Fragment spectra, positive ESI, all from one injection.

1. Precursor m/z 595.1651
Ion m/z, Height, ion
57.0343, 12, C3H5O+
69.0343, 9, C4H5O+
71.0499, 74, C4H7O+
73.0292, 12, C3H5O2+
83.0498, 13, C5H7O+
85.0290, 83, C4H5O2+
129.0547, 25, C6H9O3+
163.0600, 11, C6H11O5+
287.0550, 66, C15H11O6+
303.0499, 100, C15H11O7+
315.0494, 11, C16H11O7+
345.0605, 24, C17H13O8+
413.0861, 16, C21H17O9+
449.1076, 28, C21H21O11+
Interpretation: Ion formula C27H31O15+; adduct and structure open. Estimated probability 1.00. Energy setting: 27.5.

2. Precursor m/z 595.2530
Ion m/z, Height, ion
67.0550, 12, C5H7+
81.0705, 28, C6H9+
137.0233, 29, C7H5O3+
303.0496, 24, C15H11O7+
315.0494, 100, C16H11O7+
339.0494, 13, C18H11O7+
341.0655, 17, C18H13O7+
383.1124, 24, C21H19O7+
385.1276, 10, C21H21O7+
395.1121, 41, C22H19O7+
521.1797, 14, C29H29O9+
559.2322, 36, C33H35O8+
577.2426, 78, C33H37O9+
595.2526, 14, precursor
Interpretation: Ion formula C33H39O10+; adduct and structure open. Estimated probability 0.92. Energy setting: 27.5.

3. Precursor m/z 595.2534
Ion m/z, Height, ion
55.0551, 23, C4H7+
67.0550, 19, C5H7+
81.0705, 16, C6H9+
93.0703, 12, C7H9+
95.0860, 20, C7H11+
137.0233, 22, C7H5O3+
303.0495, 25, C15H11O7+
315.0494, 33, C16H11O7+
335.2577, 30, 
339.0497, 61, C18H11O7+
341.0655, 18, C18H13O7+
451.1384, 38, C25H23O8+
577.2427, 86, C33H37O9+
595.2531, 100, precursor
Interpretation: Tentative composition C33H39O10+. Estimated probability 0.63. Energy setting: 27.5.

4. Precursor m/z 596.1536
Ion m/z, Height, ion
55.0186, 18, C3H3O+
84.0450, 32, C4H6NO+
112.0395, 21, C5H6NO2+
127.0213, 16, C6H7OS+
130.0499, 81, C5H8NO3+
139.0388, 65, C7H7O3+
155.0160, 28, C7H7O2S+
163.0389, 20, C9H7O3+
179.0160, 20, C9H7O2S+
183.0109, 44, C8H7O3S+
303.0332, 16, 
329.0798, 100, C13H17N2O6S+
458.1224, 75, C18H24N3O9S+
596.1539, 19, precursor
Interpretation: Likely formula C25H29N3O12S ([M+H]+, ion C25H30N3O12S+). Class: Carboxylic acids and derivatives. Estimated probability 0.99. Energy setting: 27.5.
Candidates for C25H29N3O12S [M+H]+, with the chance of each: NC(CCC(=O)NC(CSc1cc(C2Oc3cc(O)cc(O)c3CC2O)cc(O)c1O)C(=O)NCC(=O)O)C(=O)O (in silico) 6%; NC(CCC(=O)NC(CSc1c(C2Oc3cc(O)cc(O)c3CC2O)ccc(O)c1O)C(=O)NCC(=O)O)C(=O)O (in silico) 5%; other 89%

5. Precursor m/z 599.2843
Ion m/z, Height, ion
67.0550, 6, C5H7+
79.0548, 5, C6H7+
81.0705, 11, C6H9+
107.0856, 5, C8H11+
111.0443, 5, C6H7O2+
119.0858, 5, C9H11+
139.0389, 100, C7H7O3+
163.0389, 31, C9H7O3+
271.0602, 6, C15H11O5+
291.1953, 16, C18H27O3+
421.1628, 7, 
545.2542, 7, C33H37O7+
563.2634, 25, C33H39O8+
581.2734, 13, C33H41O9+
Interpretation: Ion formula C33H43O10+; adduct and structure open. Estimated probability 0.96. Energy setting: 27.5.

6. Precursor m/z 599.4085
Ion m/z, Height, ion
91.0547, 20, C7H7+
93.0703, 22, C7H9+
105.0702, 30, C8H9+
107.0859, 23, C8H11+
119.0857, 29, C9H11+
121.1013, 24, C9H13+
131.0856, 17, C10H11+
143.0854, 19, C11H11+
145.1011, 20, C11H13+
157.1012, 20, C12H13+
221.1529, 31, C14H21O2+
233.1531, 22, C15H21O2+
507.3466, 67, C33H47O4+
599.4091, 100, precursor
Interpretation: Ion formula C40H55O4+; adduct and structure open. Class: Prenol lipids. Estimated probability 0.96. Energy setting: 27.5.

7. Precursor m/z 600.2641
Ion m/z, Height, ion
129.0698, 5, C10H9+
131.0855, 6, C10H11+
159.0804, 11, C11H11O+
187.0752, 9, C12H11O2+
204.0780, 5, 
249.1120, 100, C14H17O4+
Interpretation: Likely formula C28H38O13 ([M+NH4]+, ion C28H42NO13+). Class: Lignan glycosides. Estimated probability 1.00. Energy setting: 27.5.
Candidates for C28H38O13 [M+NH4]+, with the chance of each: Lyoniresinol 9'-glucoside, COc1cc(C2c3c(cc(OC)c(O)c3OC)CC(CO)C2COC2OC(CO)C(O)C(O)C2O)cc(OC)c1O 26%; Lyoniresinol 9-glucoside, COc1cc(C2c3c(cc(OC)c(O)c3OC)CC(COC3OC(CO)C(O)C(O)C3O)C2CO)cc(OC)c1O 7%; other 67%

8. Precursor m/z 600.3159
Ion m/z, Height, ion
55.0551, 8, C4H7+
83.0861, 10, C6H11+
95.0859, 12, C7H11+
123.0441, 88, C7H7O2+
139.0385, 8, C7H7O3+
147.0440, 20, C9H7O2+
151.0388, 11, C8H7O3+
163.0388, 8, C9H7O3+
165.0543, 8, C9H9O3+
177.0547, 11, C10H9O3+
259.1328, 9, C16H19O3+
287.1267, 7, 
299.1277, 7, C18H19O4+
431.2423, 100, C25H35O6+
Interpretation: Likely formula C33H42O9 ([M+NH4]+, ion C33H46NO9+). Estimated probability 0.94. Energy setting: 27.5.

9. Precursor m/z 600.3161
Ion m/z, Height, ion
81.0704, 18, C6H9+
123.0441, 100, C7H7O2+
139.0388, 15, C7H7O3+
147.0439, 18, C9H7O2+
151.0388, 57, C8H7O3+
177.0543, 16, C10H9O3+
179.0337, 35, C9H7O4+
219.1014, 33, C13H15O3+
221.1170, 22, C13H17O3+
231.1015, 21, C14H15O3+
413.2317, 58, C25H33O5+
425.2320, 15, C26H33O5+
431.2425, 99, C25H35O6+
547.2681, 26, C33H39O7+
Interpretation: Likely formula C33H42O9 ([M+NH4]+, ion C33H46NO9+). Estimated probability 0.93. Energy setting: 27.5.

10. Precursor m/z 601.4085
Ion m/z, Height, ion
55.0550, 35, C4H7+
67.0550, 39, C5H7+
79.0548, 47, C6H7+
81.0704, 89, C6H9+
91.0547, 46, C7H7+
93.0703, 43, C7H9+
105.0702, 45, C8H9+
107.0858, 35, C8H11+
119.0856, 44, C9H11+
133.1011, 32, C10H13+
145.1010, 32, C11H13+
273.1847, 36, C18H25O2+
275.2002, 73, C18H27O2+
291.1949, 100, C18H27O3+
Interpretation: Level 4: C36H57O7+. Energy setting: 27.5.

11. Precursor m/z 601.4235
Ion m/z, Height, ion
81.0705, 16, C6H9+
91.0547, 16, C7H7+
93.0704, 28, C7H9+
95.0860, 15, C7H11+
105.0702, 30, C8H9+
119.0857, 36, C9H11+
121.1014, 20, C9H13+
133.1012, 20, C10H13+
145.1012, 26, C11H13+
147.0804, 21, C10H11O+
157.1010, 18, C12H13+
165.0911, 45, C10H13O2+
221.1534, 100, C14H21O2+
601.4227, 40, precursor
Interpretation: Ion formula C40H57O4+; adduct and structure open. Estimated probability 1.00. Energy setting: 27.5.

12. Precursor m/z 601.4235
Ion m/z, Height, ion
91.0548, 21, C7H7+
93.0703, 34, C7H9+
105.0702, 39, C8H9+
107.0860, 22, C8H11+
119.0857, 42, C9H11+
121.1013, 21, C9H13+
123.0805, 20, C8H11O+
133.1009, 24, C10H13+
145.1011, 31, C11H13+
147.0805, 23, C10H11O+
159.1167, 23, C12H15+
165.0910, 40, C10H13O2+
221.1534, 100, C14H21O2+
601.4243, 52, precursor
Interpretation: Ion formula C40H57O4+; adduct and structure open. Class: Prenol lipids. Estimated probability 0.98. Energy setting: 27.5.
